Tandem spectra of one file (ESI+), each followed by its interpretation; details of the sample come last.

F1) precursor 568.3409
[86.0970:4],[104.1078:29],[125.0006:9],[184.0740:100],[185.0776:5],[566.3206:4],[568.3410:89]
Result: Lipid: LPC 22:6 (C30H50NO7P, [M+H]+). Retention time: 3.8 min.
Peak assignments: 86.0970 C5H12N+ | 104.1078 C5H14NO+ | 125.0006 C2H6O4P+ | 184.0740 C5H15NO4P+ | 568.3410 C30H51NO7P+ (precursor)

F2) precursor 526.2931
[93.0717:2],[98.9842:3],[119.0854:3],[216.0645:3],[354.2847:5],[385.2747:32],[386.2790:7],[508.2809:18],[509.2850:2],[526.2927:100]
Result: LPE 22:6, C27H44NO7P, [M+H]+; lysophosphatidylethanolamine by its class-specific fragments. Retention time: 3.8 min.
Peak assignments: 98.9842 H4O4P+ | 119.0854 C9H11+ | 385.2747 C25H37O3+ | 508.2809 C27H43NO6P+ (H2O lost) | 526.2927 C27H45NO7P+ (precursor)

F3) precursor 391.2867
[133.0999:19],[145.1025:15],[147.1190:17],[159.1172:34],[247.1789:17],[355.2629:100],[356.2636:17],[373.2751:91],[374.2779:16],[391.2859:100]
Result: Composition C24H39O4+; not identified further. Confidence 0.98. Retention time: 2.8 min.
Peak assignments: 145.1025 C11H13+ | 159.1172 C12H15+ | 355.2629 C24H35O2+ (2 H2O lost) | 373.2751 C24H37O3+ (H2O lost) | 391.2859 C24H39O4+ (precursor)

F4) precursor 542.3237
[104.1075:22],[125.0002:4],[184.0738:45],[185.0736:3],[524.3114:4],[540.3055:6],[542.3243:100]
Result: Lipid: LPC 20:5 (C28H48NO7P, [M+H]+). The chain is known only by its carbons and double bonds. Retention time: 3.6 min.
Peak assignments: 104.1075 C5H14NO+ | 125.0002 C2H6O4P+ | 184.0738 C5H15NO4P+ | 524.3114 C28H47NO6P+ (H2O lost) | 542.3243 C28H49NO7P+ (precursor)

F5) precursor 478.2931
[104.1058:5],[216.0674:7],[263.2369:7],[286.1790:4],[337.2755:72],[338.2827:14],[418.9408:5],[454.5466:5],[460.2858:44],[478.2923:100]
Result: lysophosphatidylethanolamine; LPE 18:2; C23H44NO7P; [M+H]+. Retention time: 3.8 min.
Peak assignments: 216.0674 C12H10NO3+ | 263.2369 C18H31O+ | 286.1790 C11H29NO5P+ | 337.2755 C21H37O3+ | 338.2827 C17H41NO3P+ | 460.2858 C23H43NO6P+ (H2O lost) | 478.2923 C23H45NO7P+ (precursor)

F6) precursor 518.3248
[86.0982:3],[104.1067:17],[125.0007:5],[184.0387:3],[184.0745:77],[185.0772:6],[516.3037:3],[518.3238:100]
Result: LPC 18:3, C26H48NO7P, [M+H]+; lysophosphatidylcholine by its class-specific fragments. Retention time: 3.5 min.
Peak assignments: 104.1067 C5H14NO+ | 125.0007 C2H6O4P+ | 184.0745 C5H15NO4P+ | 518.3238 C26H49NO7P+ (precursor)

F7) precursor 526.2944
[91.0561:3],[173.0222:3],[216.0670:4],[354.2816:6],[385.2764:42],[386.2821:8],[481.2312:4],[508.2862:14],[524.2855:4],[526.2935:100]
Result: Fragments are those of a lysophosphatidylethanolamine. Mass fits LPE 22:6, C27H44NO7P, as [M+H]+. Retention time: 3.8 min.
Peak assignments: 173.0222 C3H10O6P+ | 216.0670 C12H10NO3+ | 354.2816 C24H36NO+ | 385.2764 C25H37O3+ | 508.2862 C27H43NO6P+ (H2O lost) | 526.2935 C27H45NO7P+ (precursor)

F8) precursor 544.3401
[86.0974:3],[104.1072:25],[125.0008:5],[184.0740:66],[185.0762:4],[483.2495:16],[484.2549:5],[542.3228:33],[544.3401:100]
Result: Lipid LPC 20:4 (C28H50NO7P, [M+H]+); chains and positions are not fixed. Confidence 0.93. Retention time: 3.8 min.
Peak assignments: 86.0974 C5H12N+ | 104.1072 C5H14NO+ | 125.0008 C2H6O4P+ | 184.0740 C5H15NO4P+ | 544.3401 C28H51NO7P+ (precursor)

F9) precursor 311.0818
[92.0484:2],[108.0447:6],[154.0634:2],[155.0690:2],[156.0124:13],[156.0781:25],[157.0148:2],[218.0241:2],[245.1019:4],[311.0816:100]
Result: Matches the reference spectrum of Sulfadimethoxine. Formula C12H14N4O4S, ion [M+H]+, structure COc1cc(NS(=O)(=O)c2ccc(N)cc2)nc(OC)n1. Ambiguous: Sulfadoxine (COc1ncnc(NS(=O)(=O)c2ccc(N)cc2)c1OC) fits too. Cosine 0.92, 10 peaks. Retention time: 2.4 min.
Peak assignments: 92.0484 C6H6N+ | 108.0447 C6H6NO+ | 156.0124 C6H6NO2S+ | 218.0241 C6H8N3O4S+ (C6H7N lost) | 245.1019 C12H13N4O2+ (H2O2S lost) | 311.0816 C12H15N4O4S+ (precursor)

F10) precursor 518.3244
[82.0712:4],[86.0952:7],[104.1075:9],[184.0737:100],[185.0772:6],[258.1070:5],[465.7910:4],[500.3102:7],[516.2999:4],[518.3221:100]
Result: Lipid: LPC 18:3 (C26H48NO7P, [M+H]+). Retention time: 3.5 min.
Peak assignments: 104.1075 C5H14NO+ | 184.0737 C5H15NO4P+ | 518.3221 C26H49NO7P+ (precursor)

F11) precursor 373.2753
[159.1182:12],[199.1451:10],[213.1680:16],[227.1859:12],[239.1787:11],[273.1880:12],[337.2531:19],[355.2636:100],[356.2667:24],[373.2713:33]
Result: Composition C24H37O3+; not identified further. Confidence 0.99. Retention time: 2.9 min.
Peak assignments: 159.1182 C12H15+ | 239.1787 C18H23+ | 337.2531 C24H33O+ (2 H2O lost) | 355.2636 C24H35O2+ (H2O lost) | 373.2713 C24H37O3+ (precursor)

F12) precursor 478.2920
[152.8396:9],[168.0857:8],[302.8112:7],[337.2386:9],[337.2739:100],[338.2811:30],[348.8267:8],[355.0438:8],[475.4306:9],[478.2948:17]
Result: Composition C23H45NO7P+; not identified further. Confidence 0.96. Retention time: 3.7 min.
Peak assignments: 337.2386 C20H33O4+ | 337.2739 C21H37O3+ | 338.2811 C17H41NO3P+ | 478.2948 C23H45NO7P+ (precursor)

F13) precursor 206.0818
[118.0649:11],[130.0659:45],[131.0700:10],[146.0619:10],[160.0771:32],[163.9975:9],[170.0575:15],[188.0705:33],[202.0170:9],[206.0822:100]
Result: Tentative: Indolelactic acid (C11H11NO3, [M+H]+), O=C(O)C(O)Cc1c[nH]c2ccccc12, or a close isomer. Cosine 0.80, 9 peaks. Retention time: 2.0 min.
Peak assignments: 118.0649 C8H8N+ (C3H4O3 lost) | 130.0659 C9H8N+ (C2H4O3 lost) | 160.0771 C10H10NO+ (CH2O2 lost) | 188.0705 C11H10NO2+ (H2O lost) | 206.0822 C11H12NO3+ (precursor)

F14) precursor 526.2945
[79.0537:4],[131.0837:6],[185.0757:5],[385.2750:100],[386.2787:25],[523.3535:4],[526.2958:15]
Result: LPE 22:6, C27H44NO7P, [M+H]+; lysophosphatidylethanolamine by its class-specific fragments. Retention time: 3.7 min.
Peak assignments: 79.0537 C6H7+ | 385.2750 C25H37O3+ | 526.2958 C27H45NO7P+ (precursor)

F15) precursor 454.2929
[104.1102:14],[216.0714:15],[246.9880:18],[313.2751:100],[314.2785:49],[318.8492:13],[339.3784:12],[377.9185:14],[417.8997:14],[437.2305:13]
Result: Fragments are those of a lysophosphatidylethanolamine. Mass fits LPE 16:0, C21H44NO7P, as [M+H]+. Retention time: 4.0 min.
Peak assignments: 313.2751 C19H37O3+

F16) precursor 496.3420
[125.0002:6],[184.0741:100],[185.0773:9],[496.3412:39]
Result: Composition C24H51NO7P+; not identified further. Class: Glycerophospholipids. Confidence 0.99. Retention time: 3.9 min.
Peak assignments: 125.0002 C2H6O4P+ | 184.0741 C5H15NO4P+ | 496.3412 C24H51NO7P+ (precursor)

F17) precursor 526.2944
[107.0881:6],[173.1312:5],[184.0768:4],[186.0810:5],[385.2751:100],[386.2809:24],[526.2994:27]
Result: [M+H]+ of LPE 22:6, C27H44NO7P (rule-based lipid annotation). Retention time: 3.7 min.
Peak assignments: 184.0768 C12H10NO+ | 385.2751 C25H37O3+

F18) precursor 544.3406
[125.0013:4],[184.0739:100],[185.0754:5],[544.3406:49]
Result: Ion C28H51NO7P+, likely [M+H]+ of C28H50NO7P; structure open. Confidence 0.97. Retention time: 3.8 min.
Peak assignments: 125.0013 C2H6O4P+ | 184.0739 C5H15NO4P+ | 544.3406 C28H51NO7P+ (precursor)

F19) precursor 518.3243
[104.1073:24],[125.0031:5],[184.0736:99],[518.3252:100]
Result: Fragments are those of a lysophosphatidylcholine. Mass fits LPC 18:3, C26H48NO7P, as [M+H]+. The chain is known only by its carbons and double bonds. Retention time: 3.5 min.
Peak assignments: 104.1073 C5H14NO+ | 184.0736 C5H15NO4P+ | 518.3252 C26H49NO7P+ (precursor)

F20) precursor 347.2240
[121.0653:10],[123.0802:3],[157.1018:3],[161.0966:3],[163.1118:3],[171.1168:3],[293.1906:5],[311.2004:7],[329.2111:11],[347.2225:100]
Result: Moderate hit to Corticosterone, CC12CCC(=O)C=C1CCC1C2C(O)CC2(C)C(C(=O)CO)CCC12; C21H30O4 as [M+H]+. The formula is firmer than the structure. Retention time: 2.6 min.
Peak assignments: 121.0653 C8H9O+ | 123.0802 C8H11O+ | 157.1018 C12H13+ | 161.0966 C11H13O+ | 163.1118 C11H15O+ | 171.1168 C13H15+ | 293.1906 C21H25O+ (3 H2O lost) | 311.2004 C21H27O2+ (2 H2O lost) | 329.2111 C21H29O3+ (H2O lost) | 347.2225 C21H31O4+ (precursor)

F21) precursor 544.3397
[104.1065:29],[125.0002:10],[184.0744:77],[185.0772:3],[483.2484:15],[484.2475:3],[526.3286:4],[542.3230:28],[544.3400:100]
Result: Lipid LPC 20:4 (C28H50NO7P, [M+H]+); chains and positions are not fixed. Confidence 0.92. Retention time: 3.8 min.
Peak assignments: 104.1065 C5H14NO+ | 125.0002 C2H6O4P+ | 184.0744 C5H15NO4P+ | 526.3286 C28H49NO6P+ (H2O lost) | 544.3400 C28H51NO7P+ (precursor)

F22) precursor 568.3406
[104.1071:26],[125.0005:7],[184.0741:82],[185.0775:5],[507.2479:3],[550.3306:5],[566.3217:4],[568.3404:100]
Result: [M+H]+ of LPC 22:6, C30H50NO7P (rule-based lipid annotation). Retention time: 3.9 min.
Peak assignments: 104.1071 C5H14NO+ | 125.0005 C2H6O4P+ | 184.0741 C5H15NO4P+ | 550.3306 C30H49NO6P+ (H2O lost) | 568.3404 C30H51NO7P+ (precursor)

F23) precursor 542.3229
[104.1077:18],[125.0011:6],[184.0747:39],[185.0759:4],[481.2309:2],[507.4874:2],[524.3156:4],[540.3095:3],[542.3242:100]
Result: [M+H]+ of LPC 20:5, C28H48NO7P (rule-based lipid annotation). Retention time: 3.5 min.
Peak assignments: 104.1077 C5H14NO+ | 125.0011 C2H6O4P+ | 524.3156 C28H47NO6P+ (H2O lost) | 542.3242 C28H49NO7P+ (precursor)

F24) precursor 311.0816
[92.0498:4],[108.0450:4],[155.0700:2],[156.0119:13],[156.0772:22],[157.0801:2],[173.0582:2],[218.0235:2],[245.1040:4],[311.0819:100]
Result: [M+H]+ of Sulfadimethoxine (C12H14N4O4S); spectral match. c1(OC)nc(NS(=O)(=O)c2ccc(N)cc2)cc(OC)n1 Alternative with the same formula: Sulfadoxine (COc1ncnc(NS(=O)(=O)c2ccc(N)cc2)c1OC). Retention time: 2.4 min.
Peak assignments: 92.0498 C6H6N+ | 108.0450 C6H6NO+ | 155.0700 C8H11O3+ | 156.0119 C6H6NO2S+ | 156.0772 C6H10N3O2+ | 218.0235 C6H8N3O4S+ (C6H7N lost) | 245.1040 C12H13N4O2+ (H2O2S lost) | 311.0819 C12H15N4O4S+ (precursor)

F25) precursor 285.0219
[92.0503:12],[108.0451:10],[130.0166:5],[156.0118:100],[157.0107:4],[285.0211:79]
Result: [M+H]+, C10H9ClN4O2S, Nc1ccc(S(=O)(=O)Nc2ccc(Cl)nn2)cc1, Sulfachloropyridazine [level 2] The isomer Sulfaclozine (Nc1ccc(S(=O)(=O)Nc2cncc(Cl)n2)cc1) fits about as well. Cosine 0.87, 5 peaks. Retention time: 2.0 min.
Peak assignments: 92.0503 C6H6N+ | 108.0451 C6H6NO+ | 130.0166 C4H5ClN3+ | 156.0118 C6H6NO2S+ | 285.0211 C10H10ClN4O2S+ (precursor)

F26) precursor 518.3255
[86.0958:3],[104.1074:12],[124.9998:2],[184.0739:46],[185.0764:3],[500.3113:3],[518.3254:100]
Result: lysophosphatidylcholine; LPC 18:3; C26H48NO7P; [M+H]+. Retention time: 3.6 min.
Peak assignments: 86.0958 C5H12N+ | 104.1074 C5H14NO+ | 124.9998 C2H6O4P+ | 184.0739 C5H15NO4P+ | 500.3113 C26H47NO6P+ (H2O lost) | 518.3254 C26H49NO7P+ (precursor)

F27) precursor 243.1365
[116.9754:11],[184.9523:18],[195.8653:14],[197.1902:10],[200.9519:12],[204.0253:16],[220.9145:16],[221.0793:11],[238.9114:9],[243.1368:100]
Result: Unassigned. Retention time: 3.9 min.

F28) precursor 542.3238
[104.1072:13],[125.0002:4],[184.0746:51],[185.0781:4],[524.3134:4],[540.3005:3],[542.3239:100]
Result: lysophosphatidylcholine; LPC 20:5; C28H48NO7P; [M+H]+. Retention time: 3.5 min.
Peak assignments: 104.1072 C5H14NO+ | 125.0002 C2H6O4P+ | 524.3134 C28H47NO6P+ (H2O lost) | 542.3239 C28H49NO7P+ (precursor)

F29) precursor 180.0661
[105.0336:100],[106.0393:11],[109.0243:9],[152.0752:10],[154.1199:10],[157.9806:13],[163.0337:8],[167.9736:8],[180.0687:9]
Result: Composition C9H10NO3+; not identified further. Confidence 0.97. Retention time: 1.6 min.
Peak assignments: 105.0336 C7H5O+ (C2H5NO2 lost)

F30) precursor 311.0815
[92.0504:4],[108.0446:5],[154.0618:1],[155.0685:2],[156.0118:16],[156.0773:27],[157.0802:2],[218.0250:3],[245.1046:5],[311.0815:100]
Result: C12H14N4O4S, seen as [M+H]+. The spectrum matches Sulfadimethoxine, S(=O)(=O)(Nc1cc(OC)nc(OC)n1)c1ccc(N)cc1 (MSI level 2). Ambiguous: Sulfadoxine (COc1ncnc(NS(=O)(=O)c2ccc(N)cc2)c1OC) fits too. Retention time: 2.3 min.
Peak assignments: 92.0504 C6H6N+ | 108.0446 C6H6NO+ | 154.0618 C6H8N3O2+ | 156.0118 C6H6NO2S+ | 156.0773 C6H10N3O2+ | 218.0250 C6H8N3O4S+ (C6H7N lost) | 245.1046 C12H13N4O2+ (H2O2S lost) | 311.0815 C12H15N4O4S+ (precursor)

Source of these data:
Sample origin: Mus musculus
Acquired on: Bruker impact HD (Q-TOF)
Sample: material: serum; time: embryonic day 17.5
Project: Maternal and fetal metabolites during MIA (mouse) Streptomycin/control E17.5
